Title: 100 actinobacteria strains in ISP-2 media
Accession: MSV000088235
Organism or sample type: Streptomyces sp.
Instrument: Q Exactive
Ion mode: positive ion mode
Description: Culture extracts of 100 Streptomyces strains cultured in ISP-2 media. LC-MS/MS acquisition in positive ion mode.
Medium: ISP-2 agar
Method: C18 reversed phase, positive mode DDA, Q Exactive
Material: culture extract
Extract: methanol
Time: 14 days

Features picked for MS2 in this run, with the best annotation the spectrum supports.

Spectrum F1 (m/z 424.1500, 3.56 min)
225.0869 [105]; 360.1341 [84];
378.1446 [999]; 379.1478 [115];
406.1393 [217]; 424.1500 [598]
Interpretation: C22H22N3O6+; most likely C22H21N3O6 as [M+H]+. No structure assigned.
Peaks: 424.1500 C22H22N3O6+ precursor; 406.1393 C22H20N3O5+ (loss of H2O); 378.1446 C21H20N3O4+ (loss of CH2O2); 360.1341 C21H18N3O3+ (loss of CH2O2 + H2O); 225.0869 C10H13N2O4+ (loss of C12H9NO2)

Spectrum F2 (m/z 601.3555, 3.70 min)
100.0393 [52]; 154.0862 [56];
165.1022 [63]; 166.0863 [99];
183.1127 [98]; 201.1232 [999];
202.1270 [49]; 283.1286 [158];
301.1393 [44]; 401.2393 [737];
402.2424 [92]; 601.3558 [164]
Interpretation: [M+H]+, C27H48N6O9, O=C1CCC(=O)N(O)CCCCCNC(=O)CCC(=O)N(O)CCCCCNC(=O)CCC(=O)N(O)CCCCCN1, deferrioxamine E [level 2]. Belongs to Phenylpropanoids and polyketides / Macrolactams.
Peaks: 601.3558 C27H49N6O9+ precursor; 401.2393 C18H33N4O6+; 301.1393 C13H21N2O6+; 283.1286 C13H19N2O5+; 183.1127 C9H15N2O2+; 166.0863 C9H12NO2+; 165.1022 C9H13N2O+; 154.0862 C8H12NO2+; 100.0393 C4H6NO2+

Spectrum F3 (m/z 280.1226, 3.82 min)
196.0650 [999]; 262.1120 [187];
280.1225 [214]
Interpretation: C12H18N5OS+; most likely C12H17N5OS as [M+H]+. No structure assigned.
Structure candidates for C12H17N5OS [M+H]+, most likely first: CSc1nc(NCC=C(C)CO)c2c(ncn2C)n1, p=0.19; CSc1nc(NCC=C(C)CO)c2ncn(C)c2n1 (in silico), p=0.06; CSc1nc(N(C)CC=C(C)CO)c2[nH]cnc2n1 (in silico), p=0.04; not listed, p=0.71
Peaks: 280.1225 C12H18N5OS+ precursor; 262.1120 C12H16N5S+ (loss of H2O); 196.0650 C7H10N5S+ (loss of C5H8O)

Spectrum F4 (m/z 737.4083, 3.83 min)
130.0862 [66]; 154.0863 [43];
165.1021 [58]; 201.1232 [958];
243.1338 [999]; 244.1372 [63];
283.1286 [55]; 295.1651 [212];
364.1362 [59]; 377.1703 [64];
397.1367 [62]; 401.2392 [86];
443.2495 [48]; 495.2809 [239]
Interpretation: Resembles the [M+H]+ spectrum of deferoxamine (CC(=O)N(O)CCCCCNC(=O)CCC(=O)N(O)CCCCCNC(=O)CCC(=O)N(O)CCCCCN, m/z 561.3606); the precursor differs by +C10H8O3. So [M+H]+ of C35H56N6O11. The formula is firmer than the structure.
Peaks: 401.2392 C18H33N4O6+; 377.1703 C19H25N2O6+; 295.1651 C15H23N2O4+; 283.1286 C13H19N2O5+; 243.1338 C11H19N2O4+; 165.1021 C9H13N2O+; 154.0863 C8H12NO2+

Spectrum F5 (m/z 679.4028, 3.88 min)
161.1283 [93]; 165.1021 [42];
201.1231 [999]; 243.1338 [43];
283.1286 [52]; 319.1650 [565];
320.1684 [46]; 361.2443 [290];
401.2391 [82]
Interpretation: C33H55N6O9+; most likely C33H54N6O9 as [M+H]+. No structure assigned. Likely class: Benzene and substituted derivatives.
Structure candidates for C33H54N6O9 [M+H]+, most likely first: CC(=O)N(O)CCCCCNC(=O)CCC(=O)N(O)CCCCCNC(=O)CCC(=O)N(O)CCCCCNC(=O)Cc1ccccc1, p=0.23; CC(=O)NCCCCCN(O)C(=O)CCC(=O)NCCCCCN(O)C(=O)CCC(=O)NCCCCCN(O)C(=O)Cc1ccccc1 (in silico), p=0.03; not listed, p=0.74
Peaks: 401.2391 C18H33N4O6+; 361.2443 C16H33N4O5+; 319.1650 C17H23N2O4+; 283.1286 C13H19N2O5+; 243.1338 C11H19N2O4+; 165.1021 C9H13N2O+; 161.1283 C7H17N2O2+

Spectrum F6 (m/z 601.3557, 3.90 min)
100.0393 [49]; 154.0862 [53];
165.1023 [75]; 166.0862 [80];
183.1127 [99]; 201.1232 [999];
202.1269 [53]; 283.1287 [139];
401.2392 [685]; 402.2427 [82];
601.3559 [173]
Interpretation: [M+H]+, C27H48N6O9, O=C1CCC(=O)N(O)CCCCCNC(=O)CCC(=O)N(O)CCCCCNC(=O)CCC(=O)N(O)CCCCCN1, deferrioxamine E [level 2].
Peaks: 601.3559 C27H49N6O9+ precursor; 401.2392 C18H33N4O6+; 283.1287 C13H19N2O5+; 183.1127 C9H15N2O2+; 166.0862 C9H12NO2+; 165.1023 C9H13N2O+; 154.0862 C8H12NO2+; 100.0393 C4H6NO2+

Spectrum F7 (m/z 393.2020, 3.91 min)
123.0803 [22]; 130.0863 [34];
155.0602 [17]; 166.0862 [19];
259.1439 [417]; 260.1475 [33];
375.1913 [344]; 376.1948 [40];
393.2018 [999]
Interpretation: C20H29N2O6+; most likely C20H28N2O6 as [M+H]+. No structure assigned. Likely class: Diazanaphthalenes.
Structure candidates for C20H28N2O6 [M+H]+, most likely first: Hunanamycin A, Cc1cc2c3c(c1C)C(C)(C)CCn3c(=O)c(=O)n2CC(O)C(O)C(O)CO, p=0.49; Cc1cc2nc(OCC(O)C(O)C(O)CO)c(=O)n3c2c(c1C)C(C)(C)CC3, p=0.17; not listed, p=0.34
Peaks: 393.2018 C20H29N2O6+ precursor; 375.1913 C20H27N2O5+ (loss of H2O); 259.1439 C15H19N2O2+ (loss of C5H10O4); 166.0862 C9H12NO2+; 155.0602 C10H7N2+; 130.0863 C6H12NO2+; 123.0803 C8H11O+

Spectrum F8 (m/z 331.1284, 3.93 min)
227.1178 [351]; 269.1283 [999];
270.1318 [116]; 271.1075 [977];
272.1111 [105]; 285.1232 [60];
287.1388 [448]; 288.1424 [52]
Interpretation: C17H19N2O5+; most likely C17H18N2O5 as [M+H]+. No structure assigned.
Peaks: 287.1388 C16H19N2O3+ (loss of CO2); 285.1232 C16H17N2O3+ (loss of CH2O2); 271.1075 C15H15N2O3+ (loss of C2H4O2); 269.1283 C16H17N2O2+ (loss of CH2O3); 227.1178 C14H15N2O+ (loss of C3H4O4)

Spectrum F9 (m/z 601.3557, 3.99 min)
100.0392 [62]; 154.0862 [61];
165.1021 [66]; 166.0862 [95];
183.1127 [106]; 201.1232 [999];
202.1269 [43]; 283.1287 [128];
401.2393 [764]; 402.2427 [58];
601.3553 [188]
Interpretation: Neutral formula C27H48N6O9 ([M+H]+); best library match deferrioxamine E, SMILES C1(=O)CCC(=O)N(O)CCCCCNC(=O)CCC(=O)N(O)CCCCCNC(=O)CCC(=O)N(O)CCCCCN1.
Peaks: 601.3553 C27H49N6O9+ precursor; 401.2393 C18H33N4O6+; 283.1287 C13H19N2O5+; 183.1127 C9H15N2O2+; 166.0862 C9H12NO2+; 165.1021 C9H13N2O+; 154.0862 C8H12NO2+; 100.0392 C4H6NO2+

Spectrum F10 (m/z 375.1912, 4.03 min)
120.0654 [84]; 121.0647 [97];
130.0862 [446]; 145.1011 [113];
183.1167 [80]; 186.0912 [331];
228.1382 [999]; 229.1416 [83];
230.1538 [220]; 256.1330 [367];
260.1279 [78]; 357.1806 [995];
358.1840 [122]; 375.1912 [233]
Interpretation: Ion formula C20H27N2O5+; adduct and structure open.
Peaks: 375.1912 C20H27N2O5+ precursor; 357.1806 C20H25N2O4+ (loss of H2O); 260.1279 C15H18NO3+ (loss of C5H9NO2); 256.1330 C16H18NO2+ (loss of C4H9NO3); 230.1538 C15H20NO+ (loss of C5H7NO4); 228.1382 C15H18NO+ (loss of C5H9NO4); 186.0912 C12H12NO+ (loss of C8H15NO4); 183.1167 C14H15+ (loss of C6H12N2O5); 145.1011 C11H13+; 130.0862 C6H12NO2+; 121.0647 C8H9O+; 120.0654 C4H10NO3+

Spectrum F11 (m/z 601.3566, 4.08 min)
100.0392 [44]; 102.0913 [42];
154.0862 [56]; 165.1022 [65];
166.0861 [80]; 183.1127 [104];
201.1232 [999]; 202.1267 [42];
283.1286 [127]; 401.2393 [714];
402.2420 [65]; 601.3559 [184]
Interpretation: Level 2: deferrioxamine E | C27H48N6O9 | [M+H]+ | O=C1CCC(=O)N(O)CCCCCNC(=O)CCC(=O)N(O)CCCCCNC(=O)CCC(=O)N(O)CCCCCN1.
Peaks: 601.3559 C27H49N6O9+ precursor; 401.2393 C18H33N4O6+; 283.1286 C13H19N2O5+; 183.1127 C9H15N2O2+; 166.0861 C9H12NO2+; 165.1022 C9H13N2O+; 154.0862 C8H12NO2+; 102.0913 C5H12NO+; 100.0392 C4H6NO2+

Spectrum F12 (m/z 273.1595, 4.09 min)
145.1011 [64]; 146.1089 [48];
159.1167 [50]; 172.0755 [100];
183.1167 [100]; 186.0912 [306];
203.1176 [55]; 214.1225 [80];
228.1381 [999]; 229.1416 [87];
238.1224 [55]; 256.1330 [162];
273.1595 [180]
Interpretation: Ion formula C16H21N2O2+; adduct and structure open. Likely class: Fatty Acyls.
Peaks: 273.1595 C16H21N2O2+ precursor; 256.1330 C16H18NO2+ (loss of NH3); 238.1224 C16H16NO+ (loss of H2O + NH3); 228.1381 C15H18NO+ (loss of CH3NO); 214.1225 C14H16NO+ (loss of C2H5NO); 203.1176 C12H15N2O+ (loss of C4H6O); 186.0912 C12H12NO+ (loss of C4H9NO); 183.1167 C14H15+ (loss of C2H6N2O2); 172.0755 C11H10NO+ (loss of C5H11NO); 159.1167 C12H15+ (loss of C4H6N2O2); 145.1011 C11H13+ (loss of C5H8N2O2)
